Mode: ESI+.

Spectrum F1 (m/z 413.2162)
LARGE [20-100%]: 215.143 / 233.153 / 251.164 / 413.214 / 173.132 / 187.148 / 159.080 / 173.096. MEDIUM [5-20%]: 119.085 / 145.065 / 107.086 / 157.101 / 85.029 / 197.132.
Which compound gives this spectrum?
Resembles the [M+H]+ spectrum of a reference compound (CC1=C2CC(O)(C(C)(C)O)C(OC3OC(CO)C(O)C(O)C3O)CC(C)C2CC1=O, m/z 431.2276); the precursor differs by -H2O. Ion formula C21H33O8+. Treat the relationship as a lead only. It comes off at 4.1 min.
Fragment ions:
- 85.029: C4H5O2+
- 107.086: C8H11+
- 119.085: C9H11+
- 157.101: C12H13+
- 173.096: C12H13O+
- 173.132: C13H17+
- 187.148: C14H19+
- 197.132: C15H17+
- 215.143: C15H19O+
- 233.153: C15H21O2+
- 251.164: C15H23O3+
- 413.214: C21H33O8+ precursor

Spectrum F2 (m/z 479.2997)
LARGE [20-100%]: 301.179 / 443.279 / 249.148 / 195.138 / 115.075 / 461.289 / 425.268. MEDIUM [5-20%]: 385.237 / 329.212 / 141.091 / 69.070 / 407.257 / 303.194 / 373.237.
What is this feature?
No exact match. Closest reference: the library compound, CC(CC(O)C(C)(O)C1CCC2(O)C3=CC(=O)C4CC(O)C(O)CC4(C)C3CCC12C)C(C)(O)CO ([M+H-H2O]+ 493.3160), shifted by -14.0157 (-CH2). That gives C27H43O7+. The formula is firmer than the structure. It comes off at 4.0 min.
Fragment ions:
- 69.070: C5H9+
- 115.075: C6H11O2+
- 141.091: C8H13O2+
- 301.179: C19H25O3+
- 303.194: C19H27O3+
- 385.237: C24H33O4+ (loss of C3H10O3)
- 407.257: C27H35O3+ (loss of H8O4)
- 425.268: C27H37O4+ (loss of 3 H2O)
- 443.279: C27H39O5+ (loss of 2 H2O)
- 461.289: C27H41O6+ (loss of H2O)

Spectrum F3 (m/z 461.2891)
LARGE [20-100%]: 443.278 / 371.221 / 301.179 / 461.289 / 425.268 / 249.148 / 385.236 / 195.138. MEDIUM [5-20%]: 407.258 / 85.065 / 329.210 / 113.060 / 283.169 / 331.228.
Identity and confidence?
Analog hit: Ecdysterone | CC(C)(O)CCC(O)C(C)(O)C1CCC2(O)C3=CC(=O)C4CC(O)C(O)CC4(C)C3CCC12C | [M+H-2H2O]+ | delta +15.9949 | +O. Ion formula C27H41O6+. The scaffold is a hypothesis. Co-elutes with F2, which gives this ion as a fragment: possibly formed in the source. It comes off at 4.0 min.
Fragment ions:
- 85.065: C5H9O+
- 113.060: C6H9O2+
- 195.138: C12H19O2+
- 249.148: C15H21O3+
- 283.169: C19H23O2+
- 301.179: C19H25O3+
- 329.210: C21H29O3+
- 371.221: C23H31O4+ (loss of C4H10O2)
- 407.258: C27H35O3+ (loss of 3 H2O)
- 425.268: C27H37O4+ (loss of 2 H2O)
- 443.278: C27H39O5+ (loss of H2O)
- 461.289: C27H41O6+ precursor

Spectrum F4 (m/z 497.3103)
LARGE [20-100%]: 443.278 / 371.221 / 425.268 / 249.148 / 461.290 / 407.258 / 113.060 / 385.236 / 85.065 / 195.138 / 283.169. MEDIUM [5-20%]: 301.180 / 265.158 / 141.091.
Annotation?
The ion is C27H45O8+. Estimated probability 1.00. It comes off at 4.0 min.
Fragment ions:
- 85.065: C5H9O+
- 113.060: C6H9O2+
- 141.091: C8H13O2+
- 195.138: C12H19O2+
- 249.148: C15H21O3+
- 385.236: C24H33O4+
- 407.258: C27H35O3+ (loss of H10O5)
- 425.268: C27H37O4+ (loss of H8O4)
- 443.278: C27H39O5+ (loss of 3 H2O)
- 461.290: C27H41O6+ (loss of 2 H2O)

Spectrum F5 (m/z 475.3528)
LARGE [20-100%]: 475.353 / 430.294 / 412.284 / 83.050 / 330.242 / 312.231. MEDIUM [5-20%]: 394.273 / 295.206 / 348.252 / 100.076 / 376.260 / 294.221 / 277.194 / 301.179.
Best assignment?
The ion is C28H47N2O4+. Estimated probability 0.99. It comes off at 4.3 min.
Fragment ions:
- 83.050: C5H7O+
- 100.076: C5H10NO+
- 312.231: C21H30NO+
- 330.242: C21H32NO2+
- 348.252: C21H34NO3+
- 376.260: C23H36O4+•
- 394.273: C26H36NO2+ (loss of C2H11NO2)
- 412.284: C26H38NO3+ (loss of C2H9NO)
- 430.294: C26H40NO4+ (loss of C2H7N)
- 475.353: C28H47N2O4+ precursor

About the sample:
Organism or sample type: Zamioculcas zamiifolia
Acquired on: Orbitrap Fusion
Sample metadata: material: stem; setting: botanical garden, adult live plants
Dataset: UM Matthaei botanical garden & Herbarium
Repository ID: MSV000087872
